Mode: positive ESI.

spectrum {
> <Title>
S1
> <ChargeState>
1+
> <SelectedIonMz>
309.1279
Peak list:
273.107 [48] C11H17N2O6+
238.069 [25]
237.086 [16] C11H13N2O4+
225.086 [79] C10H13N2O4+
210.076 [10] C10H12NO4+
208.059 [87] C10H10NO4+
192.064 [17] C10H10NO3+
157.059 [11]
147.076 [18] C5H11N2O3+
144.064 [12]
130.050 [100] C5H8NO3+
97.029 [48] C5H5O2+
84.044 [17] C4H6NO+
81.034 [25] C5H5O+
}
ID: C11H21N2O8+; most likely C11H20N2O8 as [M+H]+. No structure assigned. Likely class: Carboxylic acids and derivatives. Observed at 40.2 min.
Structure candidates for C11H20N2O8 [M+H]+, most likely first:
  NC(=O)CCC(NCC(=O)C(O)C(O)C(O)CO)C(=O)O: 0.45
  NC(=O)CCC(NC(C=O)C(O)C(O)C(O)CO)C(=O)O (in silico): 0.03
  not listed: 0.52

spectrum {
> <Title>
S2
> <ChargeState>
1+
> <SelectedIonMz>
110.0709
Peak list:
110.070 [25] C5H8N3+ precursor
93.045 [85] C5H5N2+
83.061 [56] C4H7N2+
82.053 [12]
81.044 [17] C4H5N2+
69.044 [3]
66.035 [6] C4H4N+
56.049 [100] C3H6N+
55.029 [4]
54.046 [10]
54.032 [2]
42.034 [5] C2H4N+
}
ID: C5H8N3+; most likely C5H7N3 as [M+H]+. No structure assigned. Observed at 40.5 min.
Structure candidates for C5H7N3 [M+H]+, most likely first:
  2-(1H-imidazol-5-yl)ethenamine, NC=Cc1cnc[nH]1: 0.07
  3,4-diaminopyridine, N=c1cc[nH]cc1N: 0.04
  not listed: 0.89

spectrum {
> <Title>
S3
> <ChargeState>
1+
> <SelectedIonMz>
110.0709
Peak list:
110.072 [30] C5H8N3+ precursor
96.046 [8]
93.047 [26]
92.052 [3]
83.061 [100] C4H7N2+
82.053 [16]
81.044 [2]
80.046 [5]
69.045 [12] C3H5N2+
66.035 [10]
56.050 [100] C3H6N+
}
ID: C5H8N3+; most likely C5H7N3 as [M+H]+. No structure assigned. Observed at 40.5 min.
Structure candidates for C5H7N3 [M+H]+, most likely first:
  2-(1H-imidazol-5-yl)ethenamine, NC=Cc1cnc[nH]1: 0.07
  3,4-diaminopyridine, N=c1cc[nH]cc1N: 0.06
  5-ethenyl-1H-imidazol-4-amine, C=Cc1[nH]cnc1N: 0.03
  not listed: 0.84

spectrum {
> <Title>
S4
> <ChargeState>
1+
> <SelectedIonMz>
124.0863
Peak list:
124.086 [100] C6H10N3+ precursor
109.062 [10]
107.060 [7] C6H7N2+
84.045 [3]
83.061 [31] C4H7N2+
82.049 [2]
66.031 [7]
42.035 [83] C2H4N+
}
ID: Composition C6H10N3+; not identified further. Observed at 40.6 min.

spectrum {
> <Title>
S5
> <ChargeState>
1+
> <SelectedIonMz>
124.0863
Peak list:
124.087 [100] C6H10N3+ precursor
84.043 [7]
83.060 [43] C4H7N2+
80.049 [7] C5H6N+
78.030 [5]
66.077 [2]
42.034 [59] C2H4N+
}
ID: Composition C6H10N3+; not identified further. Observed at 40.6 min.

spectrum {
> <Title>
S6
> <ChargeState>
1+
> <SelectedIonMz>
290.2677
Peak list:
290.267 [100] C16H36NO3+ precursor
242.247 [70] C15H32NO+
149.089 [9]
144.045 [13]
130.066 [12]
130.050 [26]
122.078 [8]
118.084 [9]
88.075 [9] C4H10NO+
86.060 [7] C4H8NO+
74.060 [16] C3H8NO+
58.075 [8]
58.066 [8] C3H8N+
42.034 [10] C2H4N+
}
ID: Composition C16H36NO3+; not identified further. Observed at 40.7 min.

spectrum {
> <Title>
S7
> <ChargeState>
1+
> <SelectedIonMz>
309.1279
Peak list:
273.108 [46] C11H17N2O6+
256.079 [17] C11H14NO6+
225.086 [74] C10H13N2O4+
209.088 [19]
208.059 [54] C10H10NO4+
192.066 [17] C10H10NO3+
180.061 [20]
157.060 [18] C6H9N2O3+
142.049 [20] C6H8NO3+
130.050 [100] C5H8NO3+
97.029 [50] C5H5O2+
84.044 [14] C4H6NO+
81.033 [48] C5H5O+
41.040 [20] C3H5+
}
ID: C11H21N2O8+; most likely C11H20N2O8 as [M+H]+. No structure assigned. Likely class: Carboxylic acids and derivatives. Observed at 40.7 min.
Structure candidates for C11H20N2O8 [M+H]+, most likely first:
  NC(=O)CCC(NCC(=O)C(O)C(O)C(O)CO)C(=O)O: 0.45
  NC(=O)CCC(NC(C=O)C(O)C(O)C(O)CO)C(=O)O (in silico): 0.03
  not listed: 0.52

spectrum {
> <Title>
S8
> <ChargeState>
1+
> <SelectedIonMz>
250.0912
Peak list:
204.083 [31]
184.058 [74]
170.041 [23]
143.053 [39]
142.049 [34] C6H8NO3+
138.055 [52] C7H8NO2+
130.049 [37] C5H8NO3+
118.049 [22] C4H8NO3+
98.983 [76]
90.054 [41] C3H8NO2+
85.028 [100] C4H5O2+
84.044 [60] C4H6NO+
60.044 [33] C2H6NO+
43.018 [40] C2H3O+
}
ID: Composition C9H16NO7+; not identified further. Observed at 40.7 min.

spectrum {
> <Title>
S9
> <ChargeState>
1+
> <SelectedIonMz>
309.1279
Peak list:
273.109 [33] C11H17N2O6+
273.034 [12]
256.081 [19] C11H14NO6+
238.076 [12]
225.087 [100] C10H13N2O4+
211.077 [13]
208.059 [82] C10H10NO4+
176.070 [12] C10H10NO2+
148.078 [17]
144.062 [12]
130.048 [63]
111.044 [21] C6H7O2+
97.027 [25]
69.071 [15]
}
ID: C11H21N2O8+; most likely C11H20N2O8 as [M+H]+. No structure assigned. Observed at 40.8 min.
Structure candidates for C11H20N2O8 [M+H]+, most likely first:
  NC(=O)CCC(NCC(=O)C(O)C(O)C(O)CO)C(=O)O: 0.45
  NC(=O)CCC(NC(C=O)C(O)C(O)C(O)CO)C(=O)O (in silico): 0.03
  not listed: 0.52

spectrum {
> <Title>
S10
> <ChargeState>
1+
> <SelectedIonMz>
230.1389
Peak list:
230.139 [100] C12H16N5+ precursor
213.113 [8] C12H13N4+
189.111 [16]
149.081 [9]
148.085 [20]
124.086 [37] C6H10N3+
115.973 [9]
107.061 [11] C6H7N2+
82.065 [15] C5H8N+
75.946 [2]
71.086 [12] C5H11+
69.070 [4] C5H9+
68.050 [7] C4H6N+
57.069 [2] C4H9+
}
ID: Composition C12H16N5+; not identified further. Likely class: Diazines. Observed at 40.8 min.

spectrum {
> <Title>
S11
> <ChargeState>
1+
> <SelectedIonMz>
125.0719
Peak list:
125.071 [33] C6H9N2O+ precursor
109.076 [24]
96.066 [3]
84.062 [18]
84.044 [65] C4H6NO+
71.048 [7] C4H7O+
42.034 [100] C2H4N+
}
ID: Composition C6H9N2O+; not identified further. Observed at 40.8 min.

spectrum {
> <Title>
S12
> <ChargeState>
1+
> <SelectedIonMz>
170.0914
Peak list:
170.090 [6]
153.067 [6] C7H9N2O2+
126.102 [14] C6H12N3+
124.110 [4]
109.075 [37] C6H9N2+
97.075 [9] C5H9N2+
96.068 [100]
85.944 [5]
81.044 [7] C4H5N2+
80.043 [4]
70.065 [7]
56.049 [5] C3H6N+
44.048 [4]
}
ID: Formula C7H11N3O2, ion [M+H]+. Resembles 3-methylhistidine (Cn1cncc1CC(N)C(=O)O) but not peak for peak; possibly an isomer. The isomer 1-Methyl-L-histidine (Cn1cnc(CC(N)C(=O)O)c1) fits about as well. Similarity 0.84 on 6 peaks. Observed at 41.0 min.

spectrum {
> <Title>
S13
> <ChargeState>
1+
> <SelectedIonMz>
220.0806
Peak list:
202.070 [41] C8H12NO5+
142.046 [64]
112.033 [26]
99.108 [2]
99.081 [6] C6H11O+
99.045 [70]
97.028 [100] C5H5O2+
88.038 [56]
87.044 [35] C4H7O2+
81.033 [36] C5H5O+
80.046 [26]
76.040 [87] C2H6NO2+
72.043 [54]
42.033 [66] C2H4N+
}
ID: Composition C8H14NO6+; not identified further. Observed at 41.0 min.
Structure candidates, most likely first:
  CC1=NC2C(O)OC(CO)C(O)C2OO1 as [M+H]+: 0.25
  NC(=O)C1OCOC2C(CO)OCOC12 as [M+H]+: 0.15
  NCC(=O)OC(C=O)C(O)C(O)C(O)CO as [M+H-H2O]+: 0.04
  not listed: 0.56

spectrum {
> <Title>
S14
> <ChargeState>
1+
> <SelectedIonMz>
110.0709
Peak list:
110.069 [25]
93.044 [11] C5H5N2+
83.061 [100] C4H7N2+
82.067 [9]
82.051 [13]
81.047 [19]
69.045 [33] C3H5N2+
56.049 [43] C3H6N+
54.035 [12] C3H4N+
}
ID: Composition C5H8N3+; not identified further. Observed at 41.0 min.

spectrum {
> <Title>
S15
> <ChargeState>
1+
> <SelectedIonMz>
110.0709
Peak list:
110.070 [20] C5H8N3+ precursor
93.046 [5]
83.060 [39] C4H7N2+
69.045 [7] C3H5N2+
67.055 [2]
56.050 [100] C3H6N+
54.034 [9] C3H4N+
}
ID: C5H8N3+; most likely C5H7N3 as [M+H]+. No structure assigned. Observed at 41.1 min.
Structure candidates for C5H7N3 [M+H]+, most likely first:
  2-(1H-imidazol-5-yl)ethenamine, NC=Cc1cnc[nH]1: 0.07
  3,4-diaminopyridine, N=c1cc[nH]cc1N: 0.06
  5-ethenyl-1H-imidazol-4-amine, C=Cc1[nH]cnc1N: 0.03
  not listed: 0.84

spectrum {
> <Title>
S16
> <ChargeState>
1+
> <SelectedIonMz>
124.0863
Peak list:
124.087 [100] C6H10N3+ precursor
107.061 [2]
83.060 [67] C4H7N2+
81.044 [4] C4H5N2+
56.049 [14] C3H6N+
42.058 [1]
42.034 [49] C2H4N+
}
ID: Composition C6H10N3+; not identified further. Observed at 41.2 min.

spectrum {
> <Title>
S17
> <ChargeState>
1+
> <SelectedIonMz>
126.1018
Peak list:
126.104 [6]
109.076 [57] C6H9N2+
108.011 [4]
97.076 [18] C5H9N2+
96.068 [100]
95.059 [16] C5H7N2+
85.027 [2]
68.048 [6]
}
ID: [M+H]+, C6H11N3, Cn1cncc1CCN, 3-methylhistamine [level 2]. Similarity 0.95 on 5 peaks. Observed at 41.2 min.

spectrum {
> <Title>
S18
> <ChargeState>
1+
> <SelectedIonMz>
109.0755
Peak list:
109.076 [71] C6H9N2+ precursor
94.052 [31] C5H6N2+•
94.041 [25]
92.048 [10]
82.064 [46] C5H8N+
80.049 [28] C5H6N+
79.053 [9]
68.049 [30] C4H6N+
67.042 [61]
65.038 [20] C5H5+
55.054 [25] C4H7+
51.021 [15]
42.034 [28] C2H4N+
41.039 [100] C3H5+
}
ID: Composition C6H9N2+; not identified further. Observed at 41.3 min.

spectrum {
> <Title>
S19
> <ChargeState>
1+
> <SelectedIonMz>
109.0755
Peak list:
109.076 [100] C6H9N2+ precursor
92.050 [48] C6H6N+
82.065 [33] C5H8N+
81.054 [12]
81.044 [10] C4H5N2+
80.049 [21] C5H6N+
79.054 [15]
68.049 [20] C4H6N+
67.053 [17] C5H7+
67.041 [26]
66.033 [9] C4H4N+
55.054 [39] C4H7+
42.033 [19] C2H4N+
41.038 [22] C3H5+
}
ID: Composition C6H9N2+; not identified further. Observed at 41.4 min.

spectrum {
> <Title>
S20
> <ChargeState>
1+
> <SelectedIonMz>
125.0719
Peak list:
125.071 [71] C6H9N2O+ precursor
97.076 [39] C5H9N2+
96.097 [3]
96.068 [100]
95.059 [24]
84.043 [63] C4H6NO+
81.059 [23]
71.010 [3]
69.044 [10] C3H5N2+
56.049 [12] C3H6N+
54.035 [9] C3H4N+
53.038 [13] C4H5+
43.018 [40] C2H3O+
42.035 [15] C2H4N+
}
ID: Composition C6H9N2O+; not identified further. Observed at 41.4 min.

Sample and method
Sample origin: Homo sapiens
Instrument: 6545 Q-TOF LC/MS
Dose: 12 uL injection
Project: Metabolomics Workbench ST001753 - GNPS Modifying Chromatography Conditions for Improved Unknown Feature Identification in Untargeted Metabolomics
